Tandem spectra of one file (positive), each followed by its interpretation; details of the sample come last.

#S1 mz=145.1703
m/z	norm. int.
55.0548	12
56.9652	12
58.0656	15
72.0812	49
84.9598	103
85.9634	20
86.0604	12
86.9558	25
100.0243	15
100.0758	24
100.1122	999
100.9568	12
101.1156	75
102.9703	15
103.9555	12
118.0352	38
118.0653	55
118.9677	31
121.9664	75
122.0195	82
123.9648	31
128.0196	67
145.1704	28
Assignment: Peaks explained: 100.1122 C6H14N+, 72.0812 C4H10N+. Likely formula C8H20N2 ([M+H]+, ion C8H21N2+). Likely class: Organonitrogen compounds. It comes off at 14 s.
Structure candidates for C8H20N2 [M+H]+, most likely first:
  0.17 N,N'-diethylbutane-1,4-diamine, CCNCCCCNCC
  0.83 something else

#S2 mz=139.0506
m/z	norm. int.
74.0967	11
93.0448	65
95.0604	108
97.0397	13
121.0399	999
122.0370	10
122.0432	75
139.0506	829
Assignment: Peaks explained: 121.0399 C6H5N2O+, 95.0604 C5H7N2+, 93.0448 C5H5N2+. Urocanic acid, C6H6N2O2, [M+H]+, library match (level 2). SMILES O=C(O)C=Cc1c[nH]cn1. (Organoheterocyclic compounds / Azoles). It comes off at 52 s.

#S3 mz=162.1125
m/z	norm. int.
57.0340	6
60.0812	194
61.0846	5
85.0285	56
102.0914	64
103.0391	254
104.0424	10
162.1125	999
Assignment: Main product ions: 103.0391 C4H7O3+, 102.0914 C5H12NO+, 85.0285 C4H5O2+, 60.0812 C3H10N+. The ion is C7H16NO3+. It comes off at 39 s.

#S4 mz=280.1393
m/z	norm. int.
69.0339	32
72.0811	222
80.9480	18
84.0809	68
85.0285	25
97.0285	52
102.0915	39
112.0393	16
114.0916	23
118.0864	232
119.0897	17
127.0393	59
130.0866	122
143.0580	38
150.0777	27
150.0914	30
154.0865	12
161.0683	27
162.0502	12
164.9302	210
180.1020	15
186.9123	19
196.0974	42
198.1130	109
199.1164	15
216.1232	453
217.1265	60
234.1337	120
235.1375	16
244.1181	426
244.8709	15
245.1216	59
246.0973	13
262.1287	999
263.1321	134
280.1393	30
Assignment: Assigned ions: 262.1287 C11H20NO6+, 244.1181 C11H18NO5+, 216.1232 C10H18NO4+, 118.0864 C5H12NO2+. Likely formula C11H21NO7 ([M+H]+, ion C11H22NO7+). Likely class: Carboxylic acids and derivatives. It comes off at 43 s.
Structure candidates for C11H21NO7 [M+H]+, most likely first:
  0.16 N-(1-Deoxy-1-fructosyl)valine, CC(C)C(NCC1(O)OC(CO)C(O)C1O)C(=O)O
  0.08 CC(C)C(NCC(=O)C(O)C(O)C(O)CO)C(=O)O
  0.07 N-(1-deoxy-fructopyranos-1-yl)-valine betaine, CC(C)C(NCC1(O)OCC(O)C(O)C1O)C(=O)O
  0.69 something else

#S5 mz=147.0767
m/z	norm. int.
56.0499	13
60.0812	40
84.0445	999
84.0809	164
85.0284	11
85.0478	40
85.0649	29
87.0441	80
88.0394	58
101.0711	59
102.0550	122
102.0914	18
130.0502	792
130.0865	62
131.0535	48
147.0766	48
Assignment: Losses: H3N (ammonia) to 130.0502, CH3NO (formamide (or NH3 + CO)) to 102.0550, CH2O2 (formic acid (or H2O + CO)) to 101.0711. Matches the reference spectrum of Glutamine. Formula C5H10N2O3, ion [M+H]+, structure NC(CCC(N)=O)C(=O)O. It comes off at 39 s.

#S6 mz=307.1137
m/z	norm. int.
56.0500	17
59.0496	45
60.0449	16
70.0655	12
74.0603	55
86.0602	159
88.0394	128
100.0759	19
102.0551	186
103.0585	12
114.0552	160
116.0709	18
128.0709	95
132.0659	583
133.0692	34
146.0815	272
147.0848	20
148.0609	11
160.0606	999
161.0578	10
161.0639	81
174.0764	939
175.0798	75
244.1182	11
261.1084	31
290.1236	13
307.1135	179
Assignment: Peaks explained: 174.0764 C7H12NO4+, 160.0606 C6H10NO4+, 146.0815 C6H12NO3+, 132.0659 C5H10NO3+, 114.0552 C5H8NO2+, 102.0551 C4H8NO2+. Likely formula C11H18N2O8 ([M+H]+, ion C11H19N2O8+). It comes off at 59 s.
Structure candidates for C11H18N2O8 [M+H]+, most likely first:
  0.14 CC(C(=O)O)N(CCN(CC(=O)O)CC(=O)O)CC(=O)O
  0.04 COC(=O)CN(CCN(CC(=O)O)CC(=O)O)CC(=O)O (in silico)
  0.03 CC(CN(CC(=O)O)CC(=O)O)N(CC(=O)O)CC(=O)O
  0.79 something else

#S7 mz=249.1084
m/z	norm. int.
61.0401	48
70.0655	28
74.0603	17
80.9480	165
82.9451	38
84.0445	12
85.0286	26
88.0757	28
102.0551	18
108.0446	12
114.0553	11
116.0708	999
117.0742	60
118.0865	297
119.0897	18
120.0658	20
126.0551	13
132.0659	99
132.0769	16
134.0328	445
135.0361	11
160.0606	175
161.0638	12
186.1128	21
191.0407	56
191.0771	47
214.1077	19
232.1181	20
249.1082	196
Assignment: Assigned ions: 160.0606 C6H10NO4+, 132.0659 C5H10NO3+, 118.0865 C5H12NO2+, 116.0708 C5H10NO2+. Likely formula C9H16N2O6 ([M+H]+, ion C9H17N2O6+). Likely class: Carboxylic acids and derivatives. It comes off at 42 s.
Structure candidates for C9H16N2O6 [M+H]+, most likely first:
  0.44 2-[2-[bis(carboxymethyl)amino]ethyl-methylamino]acetic acid, CN(CCN(CC(=O)O)CC(=O)O)CC(=O)O
  0.56 something else

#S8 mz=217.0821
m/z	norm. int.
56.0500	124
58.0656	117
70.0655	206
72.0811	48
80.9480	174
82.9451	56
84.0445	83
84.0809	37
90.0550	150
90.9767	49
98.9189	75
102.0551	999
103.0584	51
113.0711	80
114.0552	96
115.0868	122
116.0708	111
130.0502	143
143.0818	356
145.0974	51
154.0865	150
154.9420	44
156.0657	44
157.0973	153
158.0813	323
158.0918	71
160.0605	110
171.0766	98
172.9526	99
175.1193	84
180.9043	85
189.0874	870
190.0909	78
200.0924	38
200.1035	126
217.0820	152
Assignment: Main product ions: 189.0874 C7H13N2O4+, 143.0818 C6H11N2O2+, 102.0551 C4H8NO2+. Likely formula C8H12N2O5 ([M+H]+, ion C8H13N2O5+). Likely class: Carboxylic acids and derivatives. It comes off at 41 s.
Structure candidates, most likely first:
  0.06 Ethylenediaminetriacetic acid, O=C(O)CNCCN(CC(=O)O)CC(=O)O as [M+H-H2O]+
  0.04 2-[4-(carboxymethyl)-3-oxopiperazin-1-yl]acetic acid, O=C(O)CN1CCN(CC(=O)O)C(=O)C1 as [M+H]+
  0.90 something else

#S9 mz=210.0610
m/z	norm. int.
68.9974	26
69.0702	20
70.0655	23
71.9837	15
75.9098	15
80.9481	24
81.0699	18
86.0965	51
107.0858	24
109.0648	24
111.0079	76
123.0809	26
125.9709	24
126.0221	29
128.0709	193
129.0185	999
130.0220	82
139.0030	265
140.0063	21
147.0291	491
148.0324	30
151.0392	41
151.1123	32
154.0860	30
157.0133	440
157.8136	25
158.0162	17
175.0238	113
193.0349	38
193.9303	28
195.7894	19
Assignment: Fragments: 157.0133 C6H5O5+, 147.0291 C5H7O5+, 129.0185 C5H5O4+. The ion is C6H12NO7+. It comes off at 58 s.

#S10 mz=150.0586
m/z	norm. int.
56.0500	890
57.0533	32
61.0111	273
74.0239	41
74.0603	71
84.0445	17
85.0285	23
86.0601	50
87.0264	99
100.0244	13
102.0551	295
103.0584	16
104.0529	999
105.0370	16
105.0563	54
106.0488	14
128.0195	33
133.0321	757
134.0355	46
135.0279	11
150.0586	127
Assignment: Peaks explained: 133.0321 C5H9O2S+, 104.0529 C4H10NS+, 102.0551 C4H8NO2+, 56.0500 C3H6N+. Methionine, C5H11NO2S, [M+H]+, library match (level 2). SMILES CSCCC(N)C(=O)O. (Organic acids and derivatives / Carboxylic acids and derivatives). It comes off at 44 s.

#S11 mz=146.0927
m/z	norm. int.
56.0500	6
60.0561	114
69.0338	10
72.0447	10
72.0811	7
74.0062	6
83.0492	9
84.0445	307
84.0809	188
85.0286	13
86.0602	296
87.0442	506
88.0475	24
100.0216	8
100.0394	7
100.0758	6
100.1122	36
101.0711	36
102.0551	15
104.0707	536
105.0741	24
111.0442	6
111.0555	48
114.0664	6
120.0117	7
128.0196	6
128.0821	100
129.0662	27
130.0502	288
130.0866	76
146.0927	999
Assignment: Fragments: 104.0707 C4H10NO2+, 87.0442 C4H7O2+. Level 3: C5H11N3O2 | [M+H]+ | 4-guanidinobutanoic acid or isomer | N=C(N)NCCCC(=O)O. It comes off at 51 s.

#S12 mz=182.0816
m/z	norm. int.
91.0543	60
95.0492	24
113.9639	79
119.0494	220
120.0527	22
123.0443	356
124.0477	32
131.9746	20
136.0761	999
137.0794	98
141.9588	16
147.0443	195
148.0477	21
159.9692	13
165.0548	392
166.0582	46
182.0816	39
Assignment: Fragment formulas: 165.0548 C9H9O3+, 147.0443 C9H7O2+, 136.0761 C8H10NO+, 123.0443 C7H7O2+, 119.0494 C8H7O+, 91.0543 C7H7+. C9H11NO3, seen as [M+H]+. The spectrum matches Tyrosine, NC(Cc1ccc(O)cc1)C(=O)O (MSI level 2). Compound class: Organic acids and derivatives > Carboxylic acids and derivatives. It comes off at 55 s.

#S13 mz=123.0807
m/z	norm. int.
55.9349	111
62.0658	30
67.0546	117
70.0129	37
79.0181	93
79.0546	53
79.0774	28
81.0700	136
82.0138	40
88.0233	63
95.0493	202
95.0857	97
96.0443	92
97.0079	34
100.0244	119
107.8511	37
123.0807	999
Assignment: Fragments: 95.0857 C7H11+, 95.0493 C6H7O+, 81.0700 C6H9+, 67.0546 C5H7+. Likely formula C8H10O ([M+H]+, ion C8H11O+). It comes off at 3 s.

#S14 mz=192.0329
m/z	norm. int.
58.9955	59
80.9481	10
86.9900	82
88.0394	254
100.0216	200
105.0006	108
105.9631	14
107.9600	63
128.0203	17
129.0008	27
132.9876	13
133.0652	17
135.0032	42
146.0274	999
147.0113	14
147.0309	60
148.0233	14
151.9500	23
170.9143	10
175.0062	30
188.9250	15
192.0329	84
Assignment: Fragments: 146.0274 C5H8NO2S+, 105.0006 C3H5O2S+, 100.0216 C4H6NS+, 88.0394 C3H6NO2+, 86.9900 C3H3OS+, 58.9955 C2H3S+. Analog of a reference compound (CC(NC(CS)C(=O)O)C(=O)O); mass difference -2.0157, -H2. Ion C6H10NO4S+, neutral C6H9NO4S. Most simply two fewer hydrogens (one more ring or double bond), position undetermined. The formula is firmer than the structure. It comes off at 45 s.

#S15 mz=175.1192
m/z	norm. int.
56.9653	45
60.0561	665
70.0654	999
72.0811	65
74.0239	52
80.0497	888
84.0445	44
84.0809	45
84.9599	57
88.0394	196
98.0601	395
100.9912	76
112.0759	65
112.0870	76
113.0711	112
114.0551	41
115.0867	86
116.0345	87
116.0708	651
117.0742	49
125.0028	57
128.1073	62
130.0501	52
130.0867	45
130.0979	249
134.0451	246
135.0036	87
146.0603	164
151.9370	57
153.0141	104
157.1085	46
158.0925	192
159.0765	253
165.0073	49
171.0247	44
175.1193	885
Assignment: Fragment formulas: 116.0708 C5H10NO2+, 98.0601 C5H8NO+, 80.0497 C5H6N+, 70.0654 C4H8N+. Likely formula C6H14N4O2 ([M+H]+, ion C6H15N4O2+). Likely class: Carboxylic acids and derivatives. It comes off at 52 s.
Structure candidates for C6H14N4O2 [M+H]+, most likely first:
  0.44 Arginine, NC(N)=NCCCC(N)C(=O)O
  0.56 something else

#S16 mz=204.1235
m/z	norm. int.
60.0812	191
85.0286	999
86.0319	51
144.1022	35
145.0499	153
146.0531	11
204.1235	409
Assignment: Fragments: 145.0499 C6H9O4+, 144.1022 C7H14NO2+, 85.0286 C4H5O2+, 60.0812 C3H10N+. [M]+ of Acetylcarnitine (C9H18NO4); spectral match. C(C(=O)O)C(C[N+](C)(C)C)OC(C)=O In shorthand, CAR 2:0. (Lipids and lipid-like molecules > Fatty Acyls). It comes off at 53 s.

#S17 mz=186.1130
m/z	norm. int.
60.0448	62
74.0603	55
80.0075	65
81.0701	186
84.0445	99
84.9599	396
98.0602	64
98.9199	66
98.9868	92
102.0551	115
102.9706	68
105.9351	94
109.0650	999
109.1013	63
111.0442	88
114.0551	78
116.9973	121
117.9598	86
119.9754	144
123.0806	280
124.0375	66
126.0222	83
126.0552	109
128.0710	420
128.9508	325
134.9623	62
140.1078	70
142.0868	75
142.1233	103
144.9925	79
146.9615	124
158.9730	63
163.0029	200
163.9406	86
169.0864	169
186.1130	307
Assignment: Fragments: 128.0710 C6H10NO2+, 109.0650 C7H9O+. The ion is C9H16NO3+. It comes off at 46 s.

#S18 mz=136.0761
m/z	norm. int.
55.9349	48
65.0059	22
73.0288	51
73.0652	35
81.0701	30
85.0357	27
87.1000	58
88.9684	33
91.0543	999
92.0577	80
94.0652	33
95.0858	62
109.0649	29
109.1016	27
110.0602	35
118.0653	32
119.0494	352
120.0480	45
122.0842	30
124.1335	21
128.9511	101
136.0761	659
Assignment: Main product ions: 119.0494 C8H7O+, 91.0543 C7H7+. The ion is C8H10NO+. May be an in-source fragment. It comes off at 54 s.

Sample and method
Organism or sample type: Rattus norvegicus
Instrument: Q Exactive
Sample: sex: male
Data set: Nicotine Feeding Response Metabolomics
